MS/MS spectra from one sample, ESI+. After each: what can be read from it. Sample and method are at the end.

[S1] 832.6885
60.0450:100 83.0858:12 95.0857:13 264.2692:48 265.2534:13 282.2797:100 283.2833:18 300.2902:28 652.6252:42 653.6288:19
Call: Likely formula C47H93NO10 ([M+H]+, ion C47H94NO10+). Class: Sphingolipids. RT 7.4 min.
Peaks:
  60.0450 = C2H6NO+
  83.0858 = C6H11+
  95.0857 = C7H11+
  264.2692 = C18H34N+
  265.2534 = C18H33O+
  282.2797 = C18H36NO+
  300.2902 = C18H38NO2+
  652.6252 = C41H82NO4+

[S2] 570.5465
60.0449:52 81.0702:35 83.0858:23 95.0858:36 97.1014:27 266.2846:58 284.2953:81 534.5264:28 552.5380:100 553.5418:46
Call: Likely formula C35H71NO4 ([M+H]+, ion C35H72NO4+). Class: Sphingolipids. RT 7.5 min.
Peaks:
  60.0449 = C2H6NO+
  81.0702 = C6H9+
  83.0858 = C6H11+
  95.0858 = C7H11+
  97.1014 = C7H13+
  266.2846 = C18H36N+
  284.2953 = C18H38NO+
  534.5264 = C35H68NO2+ loss of 2 H2O
  552.5380 = C35H70NO3+ loss of H2O

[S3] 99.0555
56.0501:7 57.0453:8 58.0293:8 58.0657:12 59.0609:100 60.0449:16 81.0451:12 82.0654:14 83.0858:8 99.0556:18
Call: The ion is C4H7N2O+. RT 7.5 min.
Peaks:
  56.0501 = C3H6N+ loss of HNCO
  57.0453 = C2H5N2+ loss of C2H2O
  58.0293 = C2H4NO+ loss of C2H3N
  60.0449 = C2H6NO+ loss of C2HN
  81.0451 = C4H5N2+ loss of H2O
  99.0556 = C4H7N2O+ precursor

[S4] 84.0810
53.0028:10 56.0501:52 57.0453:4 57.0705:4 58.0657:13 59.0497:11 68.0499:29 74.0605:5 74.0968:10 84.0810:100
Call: The ion is C5H10N+. RT 7.5 min.
Peaks:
  56.0501 = C3H6N+ loss of C2H4
  57.0705 = C4H9+ loss of HCN
  58.0657 = C3H8N+ loss of C2H2
  68.0499 = C4H6N+ loss of CH4
  84.0810 = C5H10N+ precursor

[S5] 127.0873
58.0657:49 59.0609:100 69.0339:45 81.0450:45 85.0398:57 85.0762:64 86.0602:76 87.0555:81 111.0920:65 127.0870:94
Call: The ion is C6H11N2O+. RT 7.7 min.
Peaks:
  58.0657 = C3H8N+ loss of C3H3NO
  59.0609 = C2H7N2+ loss of C4H4O
  69.0339 = C4H5O+ loss of C2H6N2
  81.0450 = C4H5N2+ loss of C2H6O
  85.0398 = C3H5N2O+ loss of C3H6
  85.0762 = C4H9N2+ loss of C2H2O
  86.0602 = C4H8NO+ loss of C2H3N
  87.0555 = C3H7N2O+ loss of C3H4
  127.0870 = C6H11N2O+ precursor

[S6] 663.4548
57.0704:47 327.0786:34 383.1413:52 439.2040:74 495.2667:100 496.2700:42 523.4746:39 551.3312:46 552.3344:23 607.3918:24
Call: Formula C42H63O4P, ion [M+H]+. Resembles Tris(2,4-di-tert-butylphenyl)phosphate (CC(C)(C)c1ccc(OP(=O)(Oc2ccc(C(C)(C)C)cc2C(C)(C)C)Oc2ccc(C(C)(C)C)cc2C(C)(C)C)c(C(C)(C)C)c1) but not peak for peak; possibly an isomer. Belongs to Organic acids and derivatives > Organic phosphoric acids and derivatives. RT 7.7 min.
Peaks:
  327.0786 = C18H16O4P+
  383.1413 = C22H24O4P+
  439.2040 = C26H32O4P+
  495.2667 = C30H40O4P+
  551.3312 = C34H48O4P+
  607.3918 = C38H56O4P+ loss of C4H8

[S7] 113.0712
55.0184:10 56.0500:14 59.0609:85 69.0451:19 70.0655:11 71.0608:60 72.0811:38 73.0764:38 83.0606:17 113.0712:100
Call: The ion is C5H9N2O+. RT 7.7 min.
Peaks:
  55.0184 = C3H3O+ loss of C2H6N2
  56.0500 = C3H6N+ loss of C2H3NO
  59.0609 = C2H7N2+ loss of C3H2O
  69.0451 = C3H5N2+ loss of C2H4O
  70.0655 = C4H8N+ loss of HNCO
  71.0608 = C3H7N2+ loss of C2H2O
  83.0606 = C4H7N2+ loss of CH2O
  113.0712 = C5H9N2O+ precursor

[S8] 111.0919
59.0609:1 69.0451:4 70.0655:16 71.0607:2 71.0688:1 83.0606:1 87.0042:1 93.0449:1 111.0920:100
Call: The ion is C6H11N2+. RT 7.7 min.
Peaks:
  59.0609 = C2H7N2+ loss of C4H4
  69.0451 = C3H5N2+ loss of C3H6
  70.0655 = C4H8N+ loss of C2H3N
  71.0607 = C3H7N2+ loss of C3H4
  83.0606 = C4H7N2+ loss of C2H4
  111.0920 = C6H11N2+ precursor

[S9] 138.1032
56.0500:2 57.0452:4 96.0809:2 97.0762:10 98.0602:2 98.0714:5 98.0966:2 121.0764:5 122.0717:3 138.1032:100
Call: The ion is C7H12N3+. RT 7.7 min.
Peaks:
  56.0500 = C3H6N+ loss of C4H6N2
  57.0452 = C2H5N2+ loss of C5H7N
  96.0809 = C6H10N+ loss of CH2N2
  97.0762 = C5H9N2+ loss of C2H3N
  98.0714 = C4H8N3+ loss of C3H4
  98.0966 = C6H12N+ loss of CN2
  121.0764 = C7H9N2+ loss of NH3
  122.0717 = C6H8N3+ loss of CH4
  138.1032 = C7H12N3+ precursor

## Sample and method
Source: Mus musculus
Instrument: Q-Exactive
Preparation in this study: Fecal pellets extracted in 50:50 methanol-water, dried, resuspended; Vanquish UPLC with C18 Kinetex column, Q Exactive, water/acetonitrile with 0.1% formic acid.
Material: feces
Project: assorted dataset
Repository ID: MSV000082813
